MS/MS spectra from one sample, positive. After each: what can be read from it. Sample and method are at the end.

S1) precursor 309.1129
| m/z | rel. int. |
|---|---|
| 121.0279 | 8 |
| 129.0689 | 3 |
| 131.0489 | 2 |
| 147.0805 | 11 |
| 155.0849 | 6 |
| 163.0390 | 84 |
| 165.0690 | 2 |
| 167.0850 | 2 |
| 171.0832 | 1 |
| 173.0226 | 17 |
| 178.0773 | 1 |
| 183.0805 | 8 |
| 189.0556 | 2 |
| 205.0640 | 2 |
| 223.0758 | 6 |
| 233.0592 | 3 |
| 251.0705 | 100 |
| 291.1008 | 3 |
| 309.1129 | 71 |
Likely formula C19H16O4 ([M+H]+, ion C19H17O4+). Estimated probability 0.98. Observed at 0.3 min.
Fragment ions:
121.0279 C7H5O2+ loss of C12H12O2
147.0805 C10H11O+ loss of C9H6O3
155.0849 C12H11+ loss of C7H6O4
163.0390 C9H7O3+ loss of C10H10O
183.0805 C13H11O+ loss of C6H6O3
223.0758 C15H11O2+ loss of C4H6O2
251.0705 C16H11O3+ loss of C3H6O
309.1129 C19H17O4+ precursor

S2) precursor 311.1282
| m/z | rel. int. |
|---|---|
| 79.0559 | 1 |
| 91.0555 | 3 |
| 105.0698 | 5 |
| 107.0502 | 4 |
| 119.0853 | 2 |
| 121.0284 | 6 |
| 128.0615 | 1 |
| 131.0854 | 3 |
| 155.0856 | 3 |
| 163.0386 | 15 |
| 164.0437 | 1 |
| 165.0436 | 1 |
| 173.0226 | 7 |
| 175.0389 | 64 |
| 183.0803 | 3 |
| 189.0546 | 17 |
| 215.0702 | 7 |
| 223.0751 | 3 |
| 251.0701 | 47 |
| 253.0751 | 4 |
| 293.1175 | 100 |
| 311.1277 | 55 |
The ion is C19H19O4+. Likely class: Coumarins and derivatives. Estimated probability 1.00. Observed at 0.3 min.
Fragment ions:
105.0698 C8H9+
121.0284 C7H5O2+ loss of C12H14O2
163.0386 C9H7O3+ loss of C10H12O
175.0389 C10H7O3+ loss of C9H12O
189.0546 C11H9O3+ loss of C8H10O
215.0702 C13H11O3+ loss of C6H8O
251.0701 C16H11O3+ loss of C3H8O
293.1175 C19H17O3+ loss of H2O
311.1277 C19H19O4+ precursor

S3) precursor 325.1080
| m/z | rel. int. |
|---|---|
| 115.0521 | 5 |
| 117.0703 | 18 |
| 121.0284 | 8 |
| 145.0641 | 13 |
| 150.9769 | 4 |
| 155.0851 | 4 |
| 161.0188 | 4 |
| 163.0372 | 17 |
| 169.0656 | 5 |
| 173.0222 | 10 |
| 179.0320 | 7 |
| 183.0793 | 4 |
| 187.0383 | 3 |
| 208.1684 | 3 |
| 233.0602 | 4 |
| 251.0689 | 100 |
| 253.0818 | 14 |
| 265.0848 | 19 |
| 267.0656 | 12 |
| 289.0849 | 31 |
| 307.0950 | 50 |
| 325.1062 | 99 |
Likely formula C19H16O5 ([M+H]+, ion C19H17O5+). Likely class: Coumarins and derivatives. Estimated probability 0.96. Observed at 0.4 min.
Ranked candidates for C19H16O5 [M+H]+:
R-10-Hydroxywarfarin, CC(=O)C(O)C(c1ccccc1)c1c(O)c2ccccc2oc1=O (41%)
O=c1oc2ccccc2c2c1C(c1ccccc1)CC(O)(CO)O2 (8%)
something else (51%)
Fragment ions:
117.0703 C9H9+
121.0284 C7H5O2+
145.0641 C10H9O+ loss of C9H8O4
155.0851 C12H11+ loss of C7H6O5
169.0656 C12H9O+ loss of C7H8O4
183.0793 C13H11O+ loss of C6H6O4
251.0689 C16H11O3+ loss of C3H6O2
265.0848 C17H13O3+ loss of C2H4O2
267.0656 C16H11O4+ loss of C3H6O
289.0849 C19H13O3+ loss of 2 H2O
307.0950 C19H15O4+ loss of H2O
325.1062 C19H17O5+ precursor

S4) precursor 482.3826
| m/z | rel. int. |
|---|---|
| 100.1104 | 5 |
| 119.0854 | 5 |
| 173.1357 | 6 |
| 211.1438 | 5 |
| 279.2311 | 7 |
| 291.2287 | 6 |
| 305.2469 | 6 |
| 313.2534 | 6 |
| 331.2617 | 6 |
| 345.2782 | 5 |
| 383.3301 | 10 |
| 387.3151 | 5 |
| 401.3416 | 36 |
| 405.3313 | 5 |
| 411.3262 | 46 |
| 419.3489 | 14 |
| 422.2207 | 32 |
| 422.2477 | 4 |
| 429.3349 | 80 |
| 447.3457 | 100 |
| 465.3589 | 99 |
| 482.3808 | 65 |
Level 4: C28H48O5 | [M+NH4]+. Observed at 0.8 min.
Fragment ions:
119.0854 C9H11+
279.2311 C18H31O2+
305.2469 C20H33O2+ loss of C8H19NO3
383.3301 C27H43O+ loss of CH9NO4
401.3416 C27H45O2+ loss of CH7NO3
411.3262 C28H43O2+ loss of H9NO3
419.3489 C27H47O3+ loss of CH5NO2
429.3349 C28H45O3+ loss of 2 H2O + NH3
447.3457 C28H47O4+ loss of H2O + NH3
465.3589 C28H49O5+ loss of NH3
482.3808 C28H52NO5+ precursor

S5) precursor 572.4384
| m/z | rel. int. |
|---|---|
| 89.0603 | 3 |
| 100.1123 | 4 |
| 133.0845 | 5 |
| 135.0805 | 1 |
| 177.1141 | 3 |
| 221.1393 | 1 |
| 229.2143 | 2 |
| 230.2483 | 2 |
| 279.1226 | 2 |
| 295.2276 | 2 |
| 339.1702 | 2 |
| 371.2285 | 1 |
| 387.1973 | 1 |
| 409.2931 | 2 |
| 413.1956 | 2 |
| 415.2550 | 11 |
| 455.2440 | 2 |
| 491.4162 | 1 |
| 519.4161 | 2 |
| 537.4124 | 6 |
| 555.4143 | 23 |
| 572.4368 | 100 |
Likely formula C28H58O10 ([M+NH4]+, ion C28H62NO10+). Likely class: Organooxygen compounds. Estimated probability 0.91. Observed at 1.0 min.
Ranked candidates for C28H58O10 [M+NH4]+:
CCCCCCCCCCOCCOCCOCCOCCOCCOCCOCCOCCOCCO (52%)
CC(C)CCCCCCCOCCOCCOCCOCCOCCOCCOCCOCCOCCO (6%)
something else (42%)
Fragment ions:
89.0603 C4H9O2+
135.0805 C9H11O+
221.1393 C10H21O5+
230.2483 C14H32NO+
295.2276 C18H31O3+
371.2285 C16H35O9+
415.2550 C18H39O10+ loss of C10H23N
555.4143 C28H59O10+ loss of NH3
572.4368 C28H62NO10+ precursor

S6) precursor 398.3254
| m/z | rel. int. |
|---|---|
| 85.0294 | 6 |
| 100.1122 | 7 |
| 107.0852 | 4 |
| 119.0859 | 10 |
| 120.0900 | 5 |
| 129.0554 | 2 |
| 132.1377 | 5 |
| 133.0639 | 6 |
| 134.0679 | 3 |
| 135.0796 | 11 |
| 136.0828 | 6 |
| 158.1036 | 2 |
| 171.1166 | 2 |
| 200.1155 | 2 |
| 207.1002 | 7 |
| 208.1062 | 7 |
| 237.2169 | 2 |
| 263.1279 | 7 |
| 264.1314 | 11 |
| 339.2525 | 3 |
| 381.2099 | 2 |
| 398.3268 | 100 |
acylcarnitine; CAR 16:1; C23H43NO4; [M+H]+. The chain is known only by its carbons and double bonds. Observed at 1.1 min.
Fragment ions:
85.0294 C4H5O2+
100.1122 C6H14N+
107.0852 C8H11+
119.0859 C9H11+
129.0554 C6H9O3+
132.1377 C7H18NO+
133.0639 C9H9O+
135.0796 C9H11O+
171.1166 C13H15+
207.1002 C12H15O3+ loss of C11H29NO
339.2525 C20H35O4+ loss of C3H9N
398.3268 C23H44NO4+ precursor

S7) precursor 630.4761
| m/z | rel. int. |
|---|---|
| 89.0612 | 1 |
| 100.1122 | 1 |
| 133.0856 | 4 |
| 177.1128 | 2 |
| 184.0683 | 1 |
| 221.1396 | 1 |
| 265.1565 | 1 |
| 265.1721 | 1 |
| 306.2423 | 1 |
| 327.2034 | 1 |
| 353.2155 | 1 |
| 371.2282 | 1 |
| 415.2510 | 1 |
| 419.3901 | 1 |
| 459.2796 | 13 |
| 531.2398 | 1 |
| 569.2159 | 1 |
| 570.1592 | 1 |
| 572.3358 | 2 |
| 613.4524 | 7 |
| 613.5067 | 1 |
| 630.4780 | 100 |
Likely formula C31H64O11 ([M+NH4]+, ion C31H68NO11+). Estimated probability 0.95. Observed at 1.2 min.
Ranked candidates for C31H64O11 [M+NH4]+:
CCCCCCCCCCCOCCOCCOCCOCCOCCOCCOCCOCCOCCOCCO (22%)
CCCCCC(CCCCC)OCCOCCOCCOCCOCCOCCOCCOCCOCCOCCO (10%)
CCCCCCCCCC(C)OCCOCCOCCOCCOCCOCCOCCOCCOCCOCCO (in silico) (6%)
something else (62%)
Fragment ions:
133.0856 C6H13O3+
177.1128 C8H17O4+
221.1396 C10H21O5+
306.2423 C19H32NO2+
327.2034 C14H31O8+
371.2282 C16H35O9+
415.2510 C18H39O10+
419.3901 C28H51O2+
459.2796 C20H43O11+ loss of C11H25N
613.4524 C31H65O11+ loss of NH3
630.4780 C31H68NO11+ precursor

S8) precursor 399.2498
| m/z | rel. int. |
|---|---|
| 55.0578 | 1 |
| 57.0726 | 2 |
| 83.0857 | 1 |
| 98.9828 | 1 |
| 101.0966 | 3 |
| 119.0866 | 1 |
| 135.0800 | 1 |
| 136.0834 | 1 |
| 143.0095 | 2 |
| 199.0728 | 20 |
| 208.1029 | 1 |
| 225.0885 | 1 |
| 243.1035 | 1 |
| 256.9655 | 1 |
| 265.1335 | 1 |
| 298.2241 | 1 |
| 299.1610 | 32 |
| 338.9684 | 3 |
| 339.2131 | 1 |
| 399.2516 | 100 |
[M+H]+ of Tri(butoxyethyl)phosphate (C18H39O7P); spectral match. CCCCOCCOP(=O)(OCCOCCCC)OCCOCCCC Could also be CCCCOC(C)OP(=O)(OC(C)OCCCC)OC(C)OCCCC. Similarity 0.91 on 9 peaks. Observed at 1.2 min.
Fragment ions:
83.0857 C6H11+
101.0966 C6H13O+
143.0095 C2H8O5P+
199.0728 C6H16O5P+
225.0885 C8H18O5P+ loss of C10H22O2
299.1610 C12H28O6P+ loss of C6H12O
399.2516 C18H40O7P+ precursor

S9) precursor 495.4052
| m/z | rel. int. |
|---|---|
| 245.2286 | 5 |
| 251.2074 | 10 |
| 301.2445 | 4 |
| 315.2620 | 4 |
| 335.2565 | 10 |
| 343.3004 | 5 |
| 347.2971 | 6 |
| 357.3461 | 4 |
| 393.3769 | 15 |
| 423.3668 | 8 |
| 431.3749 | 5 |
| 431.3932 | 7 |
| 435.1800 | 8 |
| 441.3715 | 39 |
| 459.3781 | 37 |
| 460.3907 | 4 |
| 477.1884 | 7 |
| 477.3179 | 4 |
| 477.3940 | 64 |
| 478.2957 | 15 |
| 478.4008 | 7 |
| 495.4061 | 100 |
The ion is C30H55O5+. Estimated probability 0.92. Observed at 1.8 min.
Fragment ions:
245.2286 C18H29+
335.2565 C21H35O3+ loss of C9H20O2
347.2971 C23H39O2+ loss of C7H16O3
431.3749 C25H51O5+ loss of C5H4
441.3715 C30H49O2+ loss of 3 H2O
477.3940 C30H53O4+ loss of H2O
495.4061 C30H55O5+ precursor

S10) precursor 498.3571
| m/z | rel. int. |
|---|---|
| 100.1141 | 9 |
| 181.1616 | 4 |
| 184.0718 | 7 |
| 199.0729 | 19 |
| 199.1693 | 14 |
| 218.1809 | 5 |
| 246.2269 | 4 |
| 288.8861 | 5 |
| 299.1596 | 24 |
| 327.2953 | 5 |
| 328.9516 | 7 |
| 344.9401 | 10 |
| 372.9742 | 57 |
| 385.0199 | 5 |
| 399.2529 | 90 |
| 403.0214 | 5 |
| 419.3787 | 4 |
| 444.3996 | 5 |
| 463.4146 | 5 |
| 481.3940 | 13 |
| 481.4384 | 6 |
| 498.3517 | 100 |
No confident match or formula. Observed at 2.7 min.

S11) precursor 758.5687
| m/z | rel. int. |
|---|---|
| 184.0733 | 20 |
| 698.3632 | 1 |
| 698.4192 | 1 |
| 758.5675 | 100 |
Likely formula C42H80NO8P ([M+H]+, ion C42H81NO8P+). Likely class: Glycerophospholipids. Estimated probability 0.95. Observed at 4.1 min.
Fragment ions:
184.0733 C5H15NO4P+
758.5675 C42H81NO8P+ precursor

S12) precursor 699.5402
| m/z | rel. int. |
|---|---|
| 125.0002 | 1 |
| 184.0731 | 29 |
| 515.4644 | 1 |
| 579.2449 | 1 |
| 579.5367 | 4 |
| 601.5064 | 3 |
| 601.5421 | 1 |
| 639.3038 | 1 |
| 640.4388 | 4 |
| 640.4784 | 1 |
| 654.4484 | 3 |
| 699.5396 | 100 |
sphingomyelin; SM 34:3;O2; C39H75N2O6P; [M+H]+. Observed at 4.9 min.
Fragment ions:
184.0731 C5H15NO4P+
601.5064 C34H70N2O4P+ loss of C5H6O2
699.5396 C39H76N2O6P+ precursor

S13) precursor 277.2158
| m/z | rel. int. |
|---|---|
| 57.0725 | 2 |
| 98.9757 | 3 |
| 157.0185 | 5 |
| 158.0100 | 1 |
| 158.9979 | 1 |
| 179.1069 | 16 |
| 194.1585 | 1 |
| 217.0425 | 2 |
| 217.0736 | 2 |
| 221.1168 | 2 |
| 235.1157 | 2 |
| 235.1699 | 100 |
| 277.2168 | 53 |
Likely formula C18H28O2 ([M+H]+, ion C18H29O2+). Estimated probability 0.97. Observed at 5.2 min.
Fragment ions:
179.1069 C11H15O2+ loss of C7H14
235.1699 C15H23O2+ loss of C3H6
277.2168 C18H29O2+ precursor

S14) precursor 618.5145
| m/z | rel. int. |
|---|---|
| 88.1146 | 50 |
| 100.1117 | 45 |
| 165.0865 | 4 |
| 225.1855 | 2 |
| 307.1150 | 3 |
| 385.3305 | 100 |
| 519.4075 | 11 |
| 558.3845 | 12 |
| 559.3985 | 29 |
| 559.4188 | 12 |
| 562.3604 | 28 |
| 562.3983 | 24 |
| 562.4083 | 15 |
Unassigned. Observed at 5.6 min.

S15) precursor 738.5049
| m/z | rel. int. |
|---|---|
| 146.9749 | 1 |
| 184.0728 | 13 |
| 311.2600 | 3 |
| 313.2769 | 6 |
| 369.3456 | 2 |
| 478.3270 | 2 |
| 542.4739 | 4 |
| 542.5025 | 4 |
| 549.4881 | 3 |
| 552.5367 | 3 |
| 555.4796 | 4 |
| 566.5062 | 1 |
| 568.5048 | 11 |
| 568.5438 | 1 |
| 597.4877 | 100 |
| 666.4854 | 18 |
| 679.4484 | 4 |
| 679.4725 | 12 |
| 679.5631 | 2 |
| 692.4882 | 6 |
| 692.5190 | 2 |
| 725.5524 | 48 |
The ion is C41H73NO8P+. Likely class: Glycerophospholipids. Estimated probability 0.98. Observed at 6.0 min.
Fragment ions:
184.0728 C5H15NO4P+
597.4877 C39H65O4+ loss of C2H8NO4P
666.4854 C38H69NO6P+ loss of C3H4O2
679.4725 C39H68O7P+ loss of C2H5NO

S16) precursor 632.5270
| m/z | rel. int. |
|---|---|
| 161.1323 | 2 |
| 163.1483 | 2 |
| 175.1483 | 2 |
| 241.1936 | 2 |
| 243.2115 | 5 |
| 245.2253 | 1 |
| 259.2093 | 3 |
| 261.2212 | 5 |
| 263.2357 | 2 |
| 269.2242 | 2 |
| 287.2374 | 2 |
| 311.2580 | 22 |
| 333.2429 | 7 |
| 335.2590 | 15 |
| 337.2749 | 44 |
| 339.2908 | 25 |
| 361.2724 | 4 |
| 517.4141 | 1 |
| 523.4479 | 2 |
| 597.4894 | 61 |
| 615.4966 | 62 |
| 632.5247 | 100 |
Level 3: DG 36:5 | C39H66O5 | [M+NH4]+. Only the total of carbons and double bonds is known. Observed at 7.0 min.
Fragment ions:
243.2115 C18H27+
261.2212 C18H29O+
311.2580 C19H35O3+
333.2429 C21H33O3+
335.2590 C21H35O3+
337.2749 C21H37O3+
339.2908 C21H39O3+
361.2724 C23H37O3+
597.4894 C39H65O4+ loss of H2O + NH3
615.4966 C39H67O5+ loss of NH3
632.5247 C39H70NO5+ precursor

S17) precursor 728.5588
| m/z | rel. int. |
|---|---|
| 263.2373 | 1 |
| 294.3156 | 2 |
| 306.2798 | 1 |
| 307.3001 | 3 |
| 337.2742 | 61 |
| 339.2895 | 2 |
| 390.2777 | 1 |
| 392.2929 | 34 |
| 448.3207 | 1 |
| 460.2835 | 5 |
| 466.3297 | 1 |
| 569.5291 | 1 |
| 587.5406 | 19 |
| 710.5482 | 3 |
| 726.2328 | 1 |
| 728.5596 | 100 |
The ion is C41H79NO7P+. Likely class: Glycerophospholipids. Estimated probability 0.99. Observed at 7.3 min.
Fragment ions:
307.3001 C21H39O+
337.2742 C21H37O3+
339.2895 C21H39O3+
460.2835 C23H43NO6P+
587.5406 C39H71O3+ loss of C2H8NO4P
710.5482 C41H77NO6P+ loss of H2O
728.5596 C41H79NO7P+ precursor

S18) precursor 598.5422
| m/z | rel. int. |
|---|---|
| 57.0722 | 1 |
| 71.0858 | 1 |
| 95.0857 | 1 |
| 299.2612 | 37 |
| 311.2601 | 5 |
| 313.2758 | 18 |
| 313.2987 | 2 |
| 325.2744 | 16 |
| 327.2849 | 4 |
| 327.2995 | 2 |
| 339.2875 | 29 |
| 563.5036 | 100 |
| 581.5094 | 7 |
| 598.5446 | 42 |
The ion is C36H72NO5+. Likely class: Glycerolipids. Estimated probability 1.00. Observed at 7.6 min.
Fragment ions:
311.2601 C19H35O3+
313.2758 C19H37O3+
325.2744 C20H37O3+
339.2875 C21H39O3+
563.5036 C36H67O4+ loss of H2O + NH3
598.5446 C36H72NO5+ precursor

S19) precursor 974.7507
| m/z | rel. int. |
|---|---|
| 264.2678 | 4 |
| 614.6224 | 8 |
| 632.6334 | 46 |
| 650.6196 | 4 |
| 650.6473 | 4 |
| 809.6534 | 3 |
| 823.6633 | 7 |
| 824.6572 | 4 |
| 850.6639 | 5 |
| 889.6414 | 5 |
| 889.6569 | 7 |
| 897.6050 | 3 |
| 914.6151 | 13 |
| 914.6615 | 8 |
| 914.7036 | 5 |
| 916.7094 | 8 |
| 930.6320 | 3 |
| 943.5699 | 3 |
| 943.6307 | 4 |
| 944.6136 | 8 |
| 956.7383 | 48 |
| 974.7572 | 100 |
Likely formula C54H103NO13 ([M+H]+, ion C54H104NO13+). Likely class: Sphingolipids. Estimated probability 0.97. Observed at 8.1 min.
Ranked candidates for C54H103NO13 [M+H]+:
CCCCCCCCCCCCCC=CC(O)C(COC1C(O)OC(COC2OC(CO)C(O)C(O)C2O)C(O)C1O)NC(=O)CCCCCCCCCCCCCCCCCCCCCCC (10%)
CCCCCCCCCCCCCC=CC(O)C(COC1OC(CO)C(O)C(O)C1OC1OC(CO)C(O)C(O)C1O)NC(=O)CCCCCCCCCCCCCCCCCCCCCCC (7%)
CCCCCCCCCCCCCC=CC(O)C(COC1OC(CO)C(O)C(OC2OC(CO)C(O)C(O)C2O)C1O)NC(=O)CCCCCCCCCCCCCCCCCCCCCCC (4%)
something else (79%)
Fragment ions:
264.2678 C18H34N+
614.6224 C42H80NO+
632.6334 C42H82NO2+
650.6473 C42H84NO3+
809.6534 C48H89O9+ loss of C6H15NO4
823.6633 C49H91O9+ loss of C5H13NO4
824.6572 C48H90NO9+ loss of C6H14O4
850.6639 C46H92NO12+ loss of C8H12O
889.6569 C49H93O13+ loss of C5H11N
916.7094 C51H98NO12+ loss of C3H6O
956.7383 C54H102NO12+ loss of H2O
974.7572 C54H104NO13+ precursor

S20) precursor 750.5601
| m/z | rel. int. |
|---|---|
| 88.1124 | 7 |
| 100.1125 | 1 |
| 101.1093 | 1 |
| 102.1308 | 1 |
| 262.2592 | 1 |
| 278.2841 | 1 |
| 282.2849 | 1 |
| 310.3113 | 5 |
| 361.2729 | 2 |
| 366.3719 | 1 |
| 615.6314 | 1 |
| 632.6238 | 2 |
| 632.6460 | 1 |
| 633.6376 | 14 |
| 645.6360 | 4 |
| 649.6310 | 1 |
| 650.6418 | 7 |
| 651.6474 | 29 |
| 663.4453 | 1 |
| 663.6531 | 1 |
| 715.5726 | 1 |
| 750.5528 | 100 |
Unassigned. Observed at 8.5 min.

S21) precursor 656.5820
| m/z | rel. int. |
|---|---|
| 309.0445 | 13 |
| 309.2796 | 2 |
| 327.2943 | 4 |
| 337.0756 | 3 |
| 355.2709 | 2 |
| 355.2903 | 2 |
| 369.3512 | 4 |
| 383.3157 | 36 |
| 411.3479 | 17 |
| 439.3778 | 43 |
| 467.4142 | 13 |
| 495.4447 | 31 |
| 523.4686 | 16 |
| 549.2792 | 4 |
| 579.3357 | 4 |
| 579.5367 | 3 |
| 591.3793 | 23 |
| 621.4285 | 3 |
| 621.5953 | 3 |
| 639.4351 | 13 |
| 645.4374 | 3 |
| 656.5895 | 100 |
Level 4: C39H78NO6+. Observed at 8.7 min.
Fragment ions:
309.2796 C20H37O2+
383.3157 C23H43O4+
411.3479 C25H47O4+
439.3778 C27H51O4+
495.4447 C31H59O4+ loss of C8H19NO2
523.4686 C33H63O4+ loss of C6H15NO2
579.5367 C37H71O4+ loss of C2H7NO2
656.5895 C39H78NO6+ precursor

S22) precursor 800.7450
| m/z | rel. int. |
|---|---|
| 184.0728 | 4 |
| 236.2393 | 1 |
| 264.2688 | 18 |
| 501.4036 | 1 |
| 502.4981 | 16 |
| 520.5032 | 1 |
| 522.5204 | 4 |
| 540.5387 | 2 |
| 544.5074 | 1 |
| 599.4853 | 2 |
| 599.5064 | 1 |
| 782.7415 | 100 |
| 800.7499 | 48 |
Likely formula C52H97NO4 ([M+H]+, ion C52H98NO4+). Estimated probability 0.91. Observed at 9.3 min.
Ranked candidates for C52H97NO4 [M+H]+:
CCCCCC=CCC=CCCCCCCCC(=O)OCC(NC(=O)CCCCCCCCCCCCCCC)C(O)C=CCCCCCCCCCCCCC (in silico) (18%)
something else (82%)
Fragment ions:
264.2688 C18H34N+
502.4981 C34H64NO+
782.7415 C52H96NO3+ loss of H2O
800.7499 C52H98NO4+ precursor

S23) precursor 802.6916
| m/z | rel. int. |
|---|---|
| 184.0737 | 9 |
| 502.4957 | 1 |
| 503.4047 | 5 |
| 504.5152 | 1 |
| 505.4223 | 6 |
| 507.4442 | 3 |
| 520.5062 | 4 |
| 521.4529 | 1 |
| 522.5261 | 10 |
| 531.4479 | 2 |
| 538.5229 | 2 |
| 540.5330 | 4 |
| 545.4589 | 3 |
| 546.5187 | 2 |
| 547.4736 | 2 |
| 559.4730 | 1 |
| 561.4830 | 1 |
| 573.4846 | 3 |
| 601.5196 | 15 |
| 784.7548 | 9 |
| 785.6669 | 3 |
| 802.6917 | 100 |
Precursor ion composition C50H92NO6+; no structure assigned. Observed at 9.5 min.
Fragment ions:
502.4957 C34H64NO+
504.5152 C34H66NO+
505.4223 C32H57O4+
507.4442 C32H59O4+
520.5062 C34H66NO2+
521.4529 C33H61O4+
522.5261 C34H68NO2+
538.5229 C34H68NO3+
540.5330 C34H70NO3+
545.4589 C35H61O4+
547.4736 C35H63O4+
559.4730 C36H63O4+
573.4846 C37H65O4+
601.5196 C39H69O4+
785.6669 C50H89O6+ loss of NH3
802.6917 C50H92NO6+ precursor

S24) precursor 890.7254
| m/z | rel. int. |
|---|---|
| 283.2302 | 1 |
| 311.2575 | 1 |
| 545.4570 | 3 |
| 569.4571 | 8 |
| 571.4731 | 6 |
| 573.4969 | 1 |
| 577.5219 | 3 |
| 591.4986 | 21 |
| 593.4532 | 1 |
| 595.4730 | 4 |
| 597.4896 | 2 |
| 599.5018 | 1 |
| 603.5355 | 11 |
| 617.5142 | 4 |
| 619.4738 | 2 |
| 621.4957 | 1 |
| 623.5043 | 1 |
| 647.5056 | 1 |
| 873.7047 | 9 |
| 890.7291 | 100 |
Best ion formula, uncertain: C57H96NO6+. Observed at 9.5 min.
Fragment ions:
311.2575 C19H35O3+
545.4570 C35H61O4+
569.4571 C37H61O4+
571.4731 C37H63O4+
577.5219 C37H69O4+
591.4986 C37H67O5+
595.4730 C39H63O4+
597.4896 C39H65O4+
603.5355 C39H71O4+
617.5142 C39H69O5+
619.4738 C41H63O4+
623.5043 C41H67O4+
647.5056 C43H67O4+
890.7291 C57H96NO6+ precursor

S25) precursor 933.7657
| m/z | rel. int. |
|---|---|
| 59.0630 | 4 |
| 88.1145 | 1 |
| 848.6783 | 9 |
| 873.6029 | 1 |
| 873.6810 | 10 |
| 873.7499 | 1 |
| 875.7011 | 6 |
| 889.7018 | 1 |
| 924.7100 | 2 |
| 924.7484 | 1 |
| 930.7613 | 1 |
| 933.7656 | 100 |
The ion is C59H101N2O6+. This ion alone may not settle the call. Estimated probability 0.96. Observed at 9.8 min.
Fragment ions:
848.6783 C54H90NO6+ loss of C5H11N
873.7499 C57H97N2O4+ loss of C2H4O2
889.7018 C56H93N2O6+ loss of C3H8
933.7656 C59H101N2O6+ precursor

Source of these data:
Source: Homo sapiens
Method: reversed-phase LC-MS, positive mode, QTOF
Clinical group: scleroderma with PAH
Material: plasma
Treatment: rest
Title: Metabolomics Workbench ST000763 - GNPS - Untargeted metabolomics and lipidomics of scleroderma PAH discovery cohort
